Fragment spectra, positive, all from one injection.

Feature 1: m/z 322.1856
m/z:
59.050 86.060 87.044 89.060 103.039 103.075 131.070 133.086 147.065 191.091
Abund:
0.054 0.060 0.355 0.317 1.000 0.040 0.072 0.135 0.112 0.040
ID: Tentative composition C14H28NO7+. Observed at 129 s.
Assigned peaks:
- m/z 191.091 C8H15O5+
- m/z 147.065 C6H11O4+
- m/z 131.070 C6H11O3+
- m/z 103.075 C5H11O2+
- m/z 103.039 C4H7O3+
- m/z 89.060 C4H9O2+
- m/z 87.044 C4H7O2+
- m/z 86.060 C4H8NO+
- m/z 59.050 C3H7O+

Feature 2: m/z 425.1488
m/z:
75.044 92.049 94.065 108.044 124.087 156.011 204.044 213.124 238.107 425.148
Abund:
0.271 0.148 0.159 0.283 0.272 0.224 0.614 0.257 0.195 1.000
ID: Likely formula C18H24N4O6S ([M+H]+, ion C18H25N4O6S+). Observed at 137 s.
Structure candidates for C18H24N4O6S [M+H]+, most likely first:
- Cc1cc(C)nc(NS(=O)(=O)c2ccc(NC3OC(C)C(O)C(O)C3O)cc2)n1 (in silico) 21%
- none of these 79%
Assigned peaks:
- m/z 425.148 precursor
- m/z 238.107 C12H16NO4+
- m/z 213.124 C10H17N2O3+
- m/z 156.011 C6H6NO2S+
- m/z 124.087 C6H10N3+
- m/z 108.044 C6H6NO+
- m/z 94.065 C6H8N+
- m/z 92.049 C6H6N+
- m/z 75.044 C3H7O2+

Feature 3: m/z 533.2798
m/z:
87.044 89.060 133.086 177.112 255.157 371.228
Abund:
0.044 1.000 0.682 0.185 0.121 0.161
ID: Likely formula C22H44O14 ([M+H]+, ion C22H45O14+). Class: Organooxygen compounds. Observed at 139 s.
Structure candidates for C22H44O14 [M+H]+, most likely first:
- OCCOCCOCCOCCOCCOCCOCCOCCOC1OC(CO)C(O)C(O)C1O (in silico) 19%
- none of these 81%
Assigned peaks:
- m/z 371.228 C16H35O9+
- m/z 177.112 C8H17O4+
- m/z 89.060 C4H9O2+
- m/z 87.044 C4H7O2+

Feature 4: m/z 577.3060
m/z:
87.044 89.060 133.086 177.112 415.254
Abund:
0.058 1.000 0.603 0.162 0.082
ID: Likely formula C24H48O15 ([M+H]+, ion C24H49O15+). Observed at 150 s.
Structure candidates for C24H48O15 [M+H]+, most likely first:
- OCCOCCOCCOCCOCCOCCOCCOCCOCCOC1OC(CO)C(O)C(O)C1O (in silico) 22%
- none of these 78%
Assigned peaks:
- m/z 415.254 C18H39O10+
- m/z 177.112 C8H17O4+
- m/z 89.060 C4H9O2+
- m/z 87.044 C4H7O2+

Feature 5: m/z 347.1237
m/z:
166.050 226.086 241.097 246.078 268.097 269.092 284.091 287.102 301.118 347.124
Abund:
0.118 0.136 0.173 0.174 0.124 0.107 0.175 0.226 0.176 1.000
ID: Likely formula C17H18N2O6 ([M+H]+, ion C17H19N2O6+). Observed at 152 s.
Assigned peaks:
- m/z 347.124 precursor
- m/z 301.118 C16H17N2O4+ (CH2O2 lost)
- m/z 287.102 C15H15N2O4+ (C2H4O2 lost)
- m/z 284.091 C16H14NO4+ (CH5NO2 lost)
- m/z 269.092 C15H13N2O3+ (C2H6O3 lost)
- m/z 268.097 C16H14NO3+ (CH5NO3 lost)
- m/z 246.078 C16H10N2O+•
- m/z 241.097 C14H13N2O2+
- m/z 226.086 C14H12NO2+
- m/z 166.050 C8H8NO3+

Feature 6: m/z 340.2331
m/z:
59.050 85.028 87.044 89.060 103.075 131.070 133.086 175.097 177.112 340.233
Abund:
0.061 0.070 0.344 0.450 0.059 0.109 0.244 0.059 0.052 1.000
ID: The ion is C15H34NO7+. This ion alone may not settle the call. Observed at 152 s.
Assigned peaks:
- m/z 340.233 precursor
- m/z 177.112 C8H17O4+
- m/z 175.097 C8H15O4+
- m/z 131.070 C6H11O3+
- m/z 103.075 C5H11O2+
- m/z 89.060 C4H9O2+
- m/z 87.044 C4H7O2+
- m/z 85.028 C4H5O2+
- m/z 59.050 C3H7O+

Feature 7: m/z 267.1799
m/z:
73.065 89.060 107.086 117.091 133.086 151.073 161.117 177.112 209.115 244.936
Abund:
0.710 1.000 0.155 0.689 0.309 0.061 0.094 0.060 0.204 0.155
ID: The ion is C12H27O6+. Observed at 155 s.
Assigned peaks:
- m/z 177.112 C8H17O4+ (C4H10O2 lost)
- m/z 161.117 C8H17O3+
- m/z 117.091 C6H13O2+
- m/z 107.086 C8H11+
- m/z 89.060 C4H9O2+
- m/z 73.065 C4H9O+

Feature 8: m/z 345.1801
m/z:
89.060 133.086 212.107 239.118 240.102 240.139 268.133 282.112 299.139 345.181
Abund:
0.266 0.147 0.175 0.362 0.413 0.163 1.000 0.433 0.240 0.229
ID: The ion is C19H25N2O4+. Observed at 165 s.
Assigned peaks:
- m/z 345.181 precursor
- m/z 299.139 C17H19N2O3+ (C2H6O lost)
- m/z 282.112 C17H16NO3+ (C2H9NO lost)
- m/z 268.133 C17H18NO2+ (C2H7NO2 lost)
- m/z 240.139 C16H18NO+
- m/z 240.102 C15H14NO2+
- m/z 239.118 C15H15N2O+
- m/z 212.107 C14H14NO+

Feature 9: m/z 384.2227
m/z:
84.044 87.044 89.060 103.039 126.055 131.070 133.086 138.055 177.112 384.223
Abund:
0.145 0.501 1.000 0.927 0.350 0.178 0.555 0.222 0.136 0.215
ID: The ion is C16H34NO9+. Observed at 170 s.
Assigned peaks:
- m/z 384.223 precursor
- m/z 177.112 C8H17O4+
- m/z 131.070 C6H11O3+
- m/z 103.039 C4H7O3+
- m/z 89.060 C4H9O2+
- m/z 87.044 C4H7O2+

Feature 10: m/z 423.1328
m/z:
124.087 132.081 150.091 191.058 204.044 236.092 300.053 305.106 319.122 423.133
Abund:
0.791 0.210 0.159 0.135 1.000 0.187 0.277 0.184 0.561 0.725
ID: Likely formula C18H22N4O6S ([M+H]+, ion C18H23N4O6S+). Class: Benzene and substituted derivatives. Observed at 180 s.
Assigned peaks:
- m/z 423.133 precursor
- m/z 300.053 C12H14NO6S+
- m/z 236.092 C12H14NO4+
- m/z 191.058 C10H9NO3+•
- m/z 150.091 C9H12NO+
- m/z 132.081 C9H10N+
- m/z 124.087 C6H10N3+

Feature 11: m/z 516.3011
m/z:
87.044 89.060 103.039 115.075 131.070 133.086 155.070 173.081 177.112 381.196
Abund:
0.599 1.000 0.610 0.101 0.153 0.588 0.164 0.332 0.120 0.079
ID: Likely formula C22H42O12 ([M+NH4]+, ion C22H46NO12+). Observed at 196 s.
Structure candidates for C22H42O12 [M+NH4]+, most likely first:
- O=C(O)CCCCC(=O)OCCOCCOCCOCCOCCOCCOCCOCCO 49%
- none of these 51%
Assigned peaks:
- m/z 177.112 C8H17O4+
- m/z 173.081 C8H13O4+
- m/z 155.070 C8H11O3+
- m/z 131.070 C6H11O3+
- m/z 115.075 C6H11O2+
- m/z 103.039 C4H7O3+
- m/z 89.060 C4H9O2+
- m/z 87.044 C4H7O2+

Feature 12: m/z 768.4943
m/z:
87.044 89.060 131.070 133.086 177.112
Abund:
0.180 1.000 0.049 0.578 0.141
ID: Likely formula C34H70O17 ([M+NH4]+, ion C34H74NO17+). Class: Organooxygen compounds. Observed at 197 s.
Structure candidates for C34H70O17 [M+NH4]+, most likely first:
- CCC(CO)(COCCOCCOCCOCCOCCOCCOCCO)COCCOCCOCCOCCOCCOCCOCCO (in silico) 7%
- CCC(COCCOCCOCCOCCO)(COCCOCCOCCOCCOCCO)COCCOCCOCCOCCOCCO (in silico) 4%
- none of these 89%
Assigned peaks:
- m/z 177.112 C8H17O4+
- m/z 131.070 C6H11O3+
- m/z 89.060 C4H9O2+
- m/z 87.044 C4H7O2+

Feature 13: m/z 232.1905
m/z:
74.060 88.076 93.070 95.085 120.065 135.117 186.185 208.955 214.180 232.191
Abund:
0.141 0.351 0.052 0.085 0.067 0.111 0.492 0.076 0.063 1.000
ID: Likely formula C12H25NO3 ([M+H]+, ion C12H26NO3+). Class: Carboxylic acids and derivatives. Observed at 205 s.
Structure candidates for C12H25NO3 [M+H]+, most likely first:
- CCCCCCCCN(CCO)CC(=O)O (in silico) 15%
- none of these 85%
Assigned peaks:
- m/z 232.191 precursor
- m/z 214.180 C12H24NO2+ (H2O lost)
- m/z 186.185 C11H24NO+ (CH2O2 lost)
- m/z 135.117 C10H15+ (C2H11NO3 lost)
- m/z 120.065 C4H10NO3+
- m/z 95.085 C7H11+
- m/z 93.070 C7H9+
- m/z 88.076 C4H10NO+
- m/z 74.060 C3H8NO+

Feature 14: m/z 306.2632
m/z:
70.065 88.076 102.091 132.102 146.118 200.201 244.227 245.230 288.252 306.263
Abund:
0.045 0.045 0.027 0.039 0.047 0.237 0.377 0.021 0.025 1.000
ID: The ion is C16H36NO4+. Observed at 224 s.
Assigned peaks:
- m/z 306.263 precursor
- m/z 288.252 C16H34NO3+ (H2O lost)
- m/z 244.227 C14H30NO2+ (C2H6O2 lost)
- m/z 200.201 C12H26NO+
- m/z 146.118 C7H16NO2+
- m/z 132.102 C6H14NO2+
- m/z 102.091 C5H12NO+
- m/z 88.076 C4H10NO+
- m/z 70.065 C4H8N+

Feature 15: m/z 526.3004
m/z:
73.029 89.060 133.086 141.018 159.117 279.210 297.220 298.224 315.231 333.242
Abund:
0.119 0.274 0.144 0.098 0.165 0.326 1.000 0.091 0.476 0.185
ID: Likely formula C27H40O9 ([M+NH4]+, ion C27H44NO9+). Class: Steroids and steroid derivatives. Observed at 229 s.
Assigned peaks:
- m/z 333.242 C21H33O3+
- m/z 315.231 C21H31O2+
- m/z 297.220 C21H29O+
- m/z 279.210 C21H27+
- m/z 159.117 C12H15+
- m/z 141.018 C6H5O4+
- m/z 89.060 C4H9O2+
- m/z 73.029 C3H5O2+

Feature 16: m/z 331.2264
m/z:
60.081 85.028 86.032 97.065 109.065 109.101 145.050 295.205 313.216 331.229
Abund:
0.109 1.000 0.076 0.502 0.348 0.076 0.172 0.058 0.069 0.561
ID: The ion is C21H31O3+. Class: Steroids and steroid derivatives. Observed at 234 s.
Assigned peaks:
- m/z 331.229 precursor
- m/z 313.216 C21H29O2+ (H2O lost)
- m/z 295.205 C21H27O+ (2 H2O lost)
- m/z 109.101 C8H13+
- m/z 109.065 C7H9O+
- m/z 97.065 C6H9O+
- m/z 85.028 C4H5O2+

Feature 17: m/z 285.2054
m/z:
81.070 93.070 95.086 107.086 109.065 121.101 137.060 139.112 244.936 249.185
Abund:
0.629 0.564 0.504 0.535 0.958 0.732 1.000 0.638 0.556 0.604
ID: Likely formula C16H28O4 ([M+H]+, ion C16H29O4+). Observed at 236 s.
Assigned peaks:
- m/z 249.185 C16H25O2+ (2 H2O lost)
- m/z 139.112 C9H15O+
- m/z 137.060 C8H9O2+
- m/z 121.101 C9H13+
- m/z 109.065 C7H9O+
- m/z 107.086 C8H11+
- m/z 95.086 C7H11+
- m/z 93.070 C7H9+
- m/z 81.070 C6H9+

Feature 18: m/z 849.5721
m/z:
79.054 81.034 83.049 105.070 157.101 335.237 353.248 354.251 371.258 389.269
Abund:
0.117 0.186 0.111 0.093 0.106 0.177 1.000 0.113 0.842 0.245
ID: The ion is C48H81O12+. Class: Steroids and steroid derivatives. Observed at 238 s.
Structure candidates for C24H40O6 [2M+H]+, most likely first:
- CC(CCC(=O)O)C1CCC2C3C(O)C(O)C4CC(O)CCC4(C)C3CC(O)C12C 30%
- 1beta-Hydroxycholic acid, CC(CCC(=O)O)C1CCC2C3C(O)CC4CC(O)CC(O)C4(C)C3CC(O)C12C 7%
- 2b-Hydroxycholate, CC(CCC(=O)O)C1CCC2C3C(O)CC4CC(O)C(O)CC4(C)C3CC(O)C12C 6%
- CC(CCC(=O)O)C1CCC2C3C(O)CC4(O)CC(O)CCC4(C)C3CC(O)C12C 4%
- none of these 53%
Assigned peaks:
- m/z 389.269 C24H37O4+
- m/z 371.258 C24H35O3+
- m/z 353.248 C24H33O2+
- m/z 335.237 C24H31O+
- m/z 157.101 C12H13+
- m/z 105.070 C8H9+
- m/z 83.049 C5H7O+
- m/z 81.034 C5H5O+
- m/z 79.054 C6H7+

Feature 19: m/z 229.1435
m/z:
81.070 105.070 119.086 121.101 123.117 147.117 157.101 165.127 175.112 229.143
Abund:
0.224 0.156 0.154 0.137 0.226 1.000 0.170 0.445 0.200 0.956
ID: Lipid FA 12:2;O2 (C12H20O4, [M+H]+), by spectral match. Only the carbons, unsaturation and extra oxygens of the chain are known. Observed at 243 s.
Assigned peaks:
- m/z 229.143 precursor
- m/z 175.112 C12H15O+ (3 H2O lost)
- m/z 165.127 C11H17O+ (CH2O2 + H2O lost)
- m/z 157.101 C12H13+ (H8O4 lost)
- m/z 147.117 C11H15+ (CH6O4 lost)
- m/z 123.117 C9H15+
- m/z 121.101 C9H13+
- m/z 119.086 C9H11+
- m/z 105.070 C8H9+
- m/z 81.070 C6H9+

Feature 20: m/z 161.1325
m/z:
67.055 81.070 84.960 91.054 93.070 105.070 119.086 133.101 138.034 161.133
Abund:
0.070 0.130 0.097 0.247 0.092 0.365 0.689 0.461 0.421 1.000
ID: The ion is C12H17+. Possibly formed in the source. Observed at 248 s.
Assigned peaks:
- m/z 161.133 precursor
- m/z 119.086 C9H11+ (C3H6 lost)
- m/z 105.070 C8H9+ (C4H8 lost)
- m/z 93.070 C7H9+ (C5H8 lost)
- m/z 91.054 C7H7+ (C5H10 lost)
- m/z 81.070 C6H9+ (C6H8 lost)
- m/z 67.055 C5H7+ (C7H10 lost)

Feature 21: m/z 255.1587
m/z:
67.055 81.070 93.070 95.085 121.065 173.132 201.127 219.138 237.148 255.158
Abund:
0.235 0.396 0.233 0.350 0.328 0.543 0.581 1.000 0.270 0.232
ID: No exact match. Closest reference: FA 18:2;O3 ([M+H-H2O]+ 311.2217), shifted by -56.0626 (-C4H8). 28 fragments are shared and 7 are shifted. That gives C14H23O4+. The link is tentative. Observed at 251 s.
Assigned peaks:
- m/z 255.158 precursor
- m/z 237.148 C14H21O3+ (H2O lost)
- m/z 219.138 C14H19O2+ (2 H2O lost)
- m/z 201.127 C14H17O+ (3 H2O lost)
- m/z 173.132 C13H17+ (CH6O4 lost)
- m/z 121.065 C8H9O+
- m/z 95.085 C7H11+
- m/z 93.070 C7H9+
- m/z 81.070 C6H9+
- m/z 67.055 C5H7+

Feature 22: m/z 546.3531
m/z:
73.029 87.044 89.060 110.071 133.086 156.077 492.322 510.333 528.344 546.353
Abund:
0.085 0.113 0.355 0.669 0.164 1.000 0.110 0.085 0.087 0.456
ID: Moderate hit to His-CA, CC(CCC(=O)NC(Cc1c[nH]cn1)C(=O)O)C1CCC2C3C(O)CC4CC(O)CCC4(C)C3CC(O)C12C; C30H47N3O6 as [M+H]+. The formula is firmer than the structure. Could also be His-bMCA (CC(CCC(=O)NC(Cc1c[nH]cn1)C(=O)O)C1CCC2C3C(O)C(O)C4CC(O)CCC4(C)C3CCC12C). Observed at 251 s.
Assigned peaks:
- m/z 546.353 precursor
- m/z 528.344 C30H46N3O5+ (H2O lost)
- m/z 510.333 C30H44N3O4+ (2 H2O lost)
- m/z 492.322 C30H42N3O3+ (3 H2O lost)
- m/z 156.077 C6H10N3O2+
- m/z 110.071 C5H8N3+

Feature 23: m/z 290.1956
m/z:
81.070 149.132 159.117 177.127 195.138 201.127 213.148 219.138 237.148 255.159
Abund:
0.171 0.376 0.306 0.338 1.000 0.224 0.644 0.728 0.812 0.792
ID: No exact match. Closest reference: FA 13:1;O3 ([M+NH4]+ 278.1962), shifted by +12.0000 (+C). 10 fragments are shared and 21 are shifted. Ion C14H28NO5+, neutral C14H24O5. The scaffold is a hypothesis. Observed at 252 s.
Assigned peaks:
- m/z 255.159 C14H23O4+ (H2O + NH3 lost)
- m/z 237.148 C14H21O3+ (2 H2O + NH3 lost)
- m/z 219.138 C14H19O2+ (H9NO3 lost)
- m/z 213.148 C12H21O3+ (C2H7NO2 lost)
- m/z 201.127 C14H17O+ (H11NO4 lost)
- m/z 195.138 C12H19O2+ (C2H9NO3 lost)
- m/z 177.127 C12H17O+
- m/z 159.117 C12H15+
- m/z 149.132 C11H17+
- m/z 81.070 C6H9+

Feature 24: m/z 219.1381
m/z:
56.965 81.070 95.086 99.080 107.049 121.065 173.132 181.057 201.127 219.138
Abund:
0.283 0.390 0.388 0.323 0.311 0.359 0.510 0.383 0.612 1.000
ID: The ion is C14H19O2+. Possibly an in-source product of scan 21. Observed at 252 s.
Assigned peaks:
- m/z 219.138 precursor
- m/z 201.127 C14H17O+ (H2O lost)
- m/z 173.132 C13H17+ (CH2O2 lost)
- m/z 121.065 C8H9O+ (C6H10O lost)
- m/z 107.049 C7H7O+
- m/z 99.080 C6H11O+
- m/z 95.086 C7H11+
- m/z 81.070 C6H9+

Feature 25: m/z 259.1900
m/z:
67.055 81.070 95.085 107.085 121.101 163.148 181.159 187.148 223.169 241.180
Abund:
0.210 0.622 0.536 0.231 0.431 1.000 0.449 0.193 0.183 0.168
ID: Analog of Brassylic acid (O=C(O)CCCCCCCCCCCC(=O)O); mass difference +14.0157, +CH2. 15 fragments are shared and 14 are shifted. So [M+H]+ of C14H26O4. The scaffold is a hypothesis. Observed at 257 s.
Assigned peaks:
- m/z 241.180 C14H25O3+ (H2O lost)
- m/z 223.169 C14H23O2+ (2 H2O lost)
- m/z 187.148 C14H19+ (H8O4 lost)
- m/z 181.159 C12H21O+ (C2H6O3 lost)
- m/z 163.148 C12H19+ (C2H8O4 lost)
- m/z 121.101 C9H13+
- m/z 107.085 C8H11+
- m/z 95.085 C7H11+
- m/z 81.070 C6H9+
- m/z 67.055 C5H7+

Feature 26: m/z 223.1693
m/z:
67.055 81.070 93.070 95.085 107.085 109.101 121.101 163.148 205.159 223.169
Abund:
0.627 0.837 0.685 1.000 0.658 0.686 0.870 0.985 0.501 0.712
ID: The ion is C14H23O2+. Co-elutes with scan 25, which gives this ion as a fragment: possibly formed in the source. Observed at 257 s.
Assigned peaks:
- m/z 223.169 precursor
- m/z 205.159 C14H21O+ (H2O lost)
- m/z 163.148 C12H19+ (C2H4O2 lost)
- m/z 121.101 C9H13+
- m/z 109.101 C8H13+
- m/z 107.085 C8H11+
- m/z 95.085 C7H11+
- m/z 93.070 C7H9+
- m/z 81.070 C6H9+
- m/z 67.055 C5H7+

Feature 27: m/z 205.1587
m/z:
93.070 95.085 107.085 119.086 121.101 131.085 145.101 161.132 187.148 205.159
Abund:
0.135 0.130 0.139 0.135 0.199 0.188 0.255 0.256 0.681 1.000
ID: The ion is C14H21O+. Co-elutes with scan 26, which gives this ion as a fragment: possibly formed in the source. Observed at 258 s.
Assigned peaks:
- m/z 205.159 precursor
- m/z 187.148 C14H19+ (H2O lost)
- m/z 161.132 C12H17+ (C2H4O lost)
- m/z 145.101 C11H13+ (C3H8O lost)
- m/z 131.085 C10H11+ (C4H10O lost)
- m/z 121.101 C9H13+ (C5H8O lost)
- m/z 119.086 C9H11+ (C5H10O lost)
- m/z 107.085 C8H11+ (C6H10O lost)
- m/z 95.085 C7H11+
- m/z 93.070 C7H9+

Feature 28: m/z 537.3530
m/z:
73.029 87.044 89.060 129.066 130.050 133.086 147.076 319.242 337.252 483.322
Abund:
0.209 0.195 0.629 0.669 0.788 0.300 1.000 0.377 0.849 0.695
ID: C29H48N2O7, [M+H]+: Gln-CA or an isomer (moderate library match). CC(CCC(=O)NC(CCC(N)=O)C(=O)O)C1CCC2C3C(O)CC4CC(O)CCC4(C)C3CC(O)C12C. Observed at 258 s.
Assigned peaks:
- m/z 483.322 C29H43N2O4+ (3 H2O lost)
- m/z 147.076 C5H11N2O3+
- m/z 130.050 C5H8NO3+
- m/z 129.066 C5H9N2O2+

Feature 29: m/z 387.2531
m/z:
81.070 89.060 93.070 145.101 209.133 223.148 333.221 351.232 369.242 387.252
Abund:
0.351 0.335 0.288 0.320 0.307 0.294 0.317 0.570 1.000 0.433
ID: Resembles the [M+H-H2O]+ spectrum of Gitoxigenin (CC12CCC(O)CC1CCC1C2CCC2(C)C(C3=CC(=O)OC3)C(O)CC12O, m/z 373.2373); the precursor differs by +CH2. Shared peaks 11, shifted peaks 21. Ion formula C24H35O4+. The scaffold is a hypothesis. Observed at 264 s.
Assigned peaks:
- m/z 387.252 precursor
- m/z 369.242 C24H33O3+ (H2O lost)
- m/z 351.232 C24H31O2+ (2 H2O lost)
- m/z 333.221 C24H29O+ (3 H2O lost)
- m/z 223.148 C17H19+
- m/z 209.133 C16H17+
- m/z 145.101 C11H13+
- m/z 93.070 C7H9+
- m/z 81.070 C6H9+

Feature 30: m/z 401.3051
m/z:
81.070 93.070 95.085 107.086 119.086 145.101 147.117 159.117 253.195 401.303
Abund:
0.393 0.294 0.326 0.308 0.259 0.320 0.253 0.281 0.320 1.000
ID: The ion is C26H41O3+. Class: Steroids and steroid derivatives. Observed at 267 s.
Assigned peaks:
- m/z 401.303 precursor
- m/z 253.195 C19H25+
- m/z 159.117 C12H15+
- m/z 147.117 C11H15+
- m/z 145.101 C11H13+
- m/z 119.086 C9H11+
- m/z 107.086 C8H11+
- m/z 95.085 C7H11+
- m/z 93.070 C7H9+
- m/z 81.070 C6H9+

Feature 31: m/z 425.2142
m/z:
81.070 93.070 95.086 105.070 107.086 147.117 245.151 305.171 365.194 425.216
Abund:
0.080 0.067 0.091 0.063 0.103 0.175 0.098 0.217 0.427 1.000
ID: Likely formula C20H34O8 ([M+Na]+, ion C20H34NaO8+). Observed at 267 s.
Assigned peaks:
- m/z 425.216 precursor
- m/z 365.194 C18H30NaO6+ (C2H4O2 lost)
- m/z 305.171 C16H26NaO4+
- m/z 245.151 C14H22NaO2+
- m/z 147.117 C11H15+
- m/z 107.086 C8H11+
- m/z 105.070 C8H9+
- m/z 95.086 C7H11+
- m/z 93.070 C7H9+
- m/z 81.070 C6H9+

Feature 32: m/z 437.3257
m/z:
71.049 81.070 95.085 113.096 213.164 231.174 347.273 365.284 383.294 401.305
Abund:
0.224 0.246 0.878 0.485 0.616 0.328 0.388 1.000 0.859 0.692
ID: Likely formula C26H44O5 ([M+H]+, ion C26H45O5+). Observed at 271 s.
Assigned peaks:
- m/z 401.305 C26H41O3+ (2 H2O lost)
- m/z 383.294 C26H39O2+ (3 H2O lost)
- m/z 365.284 C26H37O+ (H8O4 lost)
- m/z 347.273 C26H35+ (H10O5 lost)
- m/z 231.174 C16H23O+
- m/z 213.164 C16H21+
- m/z 113.096 C7H13O+
- m/z 95.085 C7H11+
- m/z 81.070 C6H9+
- m/z 71.049 C4H7O+

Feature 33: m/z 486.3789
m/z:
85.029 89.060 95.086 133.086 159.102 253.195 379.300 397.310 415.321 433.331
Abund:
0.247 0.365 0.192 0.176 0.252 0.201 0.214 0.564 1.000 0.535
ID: Likely formula C27H48O6 ([M+NH4]+, ion C27H52NO6+). Class: Steroids and steroid derivatives. Observed at 275 s.
Assigned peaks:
- m/z 433.331 C27H45O4+ (2 H2O + NH3 lost)
- m/z 415.321 C27H43O3+ (H9NO3 lost)
- m/z 397.310 C27H41O2+ (H11NO4 lost)
- m/z 253.195 C19H25+
- m/z 159.102 C8H15O3+
- m/z 95.086 C7H11+
- m/z 85.029 C4H5O2+

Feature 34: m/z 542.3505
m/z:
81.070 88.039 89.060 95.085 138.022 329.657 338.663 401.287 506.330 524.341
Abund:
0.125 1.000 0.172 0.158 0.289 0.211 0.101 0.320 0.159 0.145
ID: Likely formula C29H51NO6S ([M+H]+, ion C29H52NO6S+). Observed at 277 s.
Assigned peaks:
- m/z 524.341 C29H50NO5S+ (H2O lost)
- m/z 506.330 C29H48NO4S+ (2 H2O lost)
- m/z 401.287 C26H41OS+
- m/z 138.022 C3H8NO3S+
- m/z 95.085 C7H11+
- m/z 88.039 C3H6NO2+
- m/z 81.070 C6H9+

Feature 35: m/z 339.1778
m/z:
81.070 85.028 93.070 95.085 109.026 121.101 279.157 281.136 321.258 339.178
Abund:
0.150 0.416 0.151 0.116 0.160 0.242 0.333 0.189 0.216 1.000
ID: Likely formula C16H28O6 ([M+Na]+, ion C16H28NaO6+). Observed at 282 s.
Assigned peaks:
- m/z 339.178 precursor
- m/z 281.136 C13H22NaO5+ (C3H6O lost)
- m/z 279.157 C14H24NaO4+ (C2H4O2 lost)
- m/z 121.101 C9H13+
- m/z 109.026 C4H6NaO2+
- m/z 95.085 C7H11+
- m/z 93.070 C7H9+
- m/z 85.028 C4H5O2+
- m/z 81.070 C6H9+

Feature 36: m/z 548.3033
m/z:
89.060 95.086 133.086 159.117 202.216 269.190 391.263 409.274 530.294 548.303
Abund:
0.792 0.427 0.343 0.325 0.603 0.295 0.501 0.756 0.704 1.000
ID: The ion is C30H46NO6S+. Observed at 284 s.
Assigned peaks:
- m/z 548.303 precursor
- m/z 530.294 C30H44NO5S+ (H2O lost)
- m/z 409.274 C27H37O3+
- m/z 391.263 C27H35O2+
- m/z 269.190 C19H25O+
- m/z 202.216 C12H28NO+
- m/z 159.117 C12H15+
- m/z 95.086 C7H11+

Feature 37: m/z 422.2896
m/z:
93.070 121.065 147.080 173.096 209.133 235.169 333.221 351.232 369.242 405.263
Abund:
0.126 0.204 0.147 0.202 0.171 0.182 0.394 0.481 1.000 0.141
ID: Likely formula C24H36O5 ([M+NH4]+, ion C24H40NO5+). Class: Steroids and steroid derivatives. Observed at 285 s.
Structure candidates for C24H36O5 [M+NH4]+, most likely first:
- 7alpha,12alpha-dihydroxy-3-oxochol-4-en-24-oate, CC(CCC(=O)O)C1CCC2C3C(O)CC4=CC(=O)CCC4(C)C3CC(O)C12C 15%
- none of these 85%
Assigned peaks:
- m/z 405.263 C24H37O5+ (NH3 lost)
- m/z 369.242 C24H33O3+ (2 H2O + NH3 lost)
- m/z 351.232 C24H31O2+ (H9NO3 lost)
- m/z 333.221 C24H29O+ (H11NO4 lost)
- m/z 235.169 C15H23O2+
- m/z 209.133 C16H17+
- m/z 173.096 C12H13O+
- m/z 147.080 C10H11O+
- m/z 121.065 C8H9O+
- m/z 93.070 C7H9+

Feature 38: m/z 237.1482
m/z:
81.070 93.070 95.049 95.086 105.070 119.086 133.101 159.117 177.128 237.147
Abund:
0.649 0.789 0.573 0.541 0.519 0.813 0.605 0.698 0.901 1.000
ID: Likely formula C14H20O3 ([M+H]+, ion C14H21O3+). Observed at 287 s.
Assigned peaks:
- m/z 237.147 precursor
- m/z 177.128 C12H17O+ (C2H4O2 lost)
- m/z 159.117 C12H15+ (C2H6O3 lost)
- m/z 119.086 C9H11+
- m/z 105.070 C8H9+
- m/z 95.086 C7H11+
- m/z 95.049 C6H7O+
- m/z 93.070 C7H9+
- m/z 81.070 C6H9+

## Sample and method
Sample origin: Homo sapiens
Mass spectrometer: Q Exactive
Study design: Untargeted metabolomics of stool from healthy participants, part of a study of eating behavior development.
Extract: ethanol-water (9:1)
Clinical group: healthy
Material: stool
Method: C18 RP-UHPLC, Q Exactive, positive mode
Title: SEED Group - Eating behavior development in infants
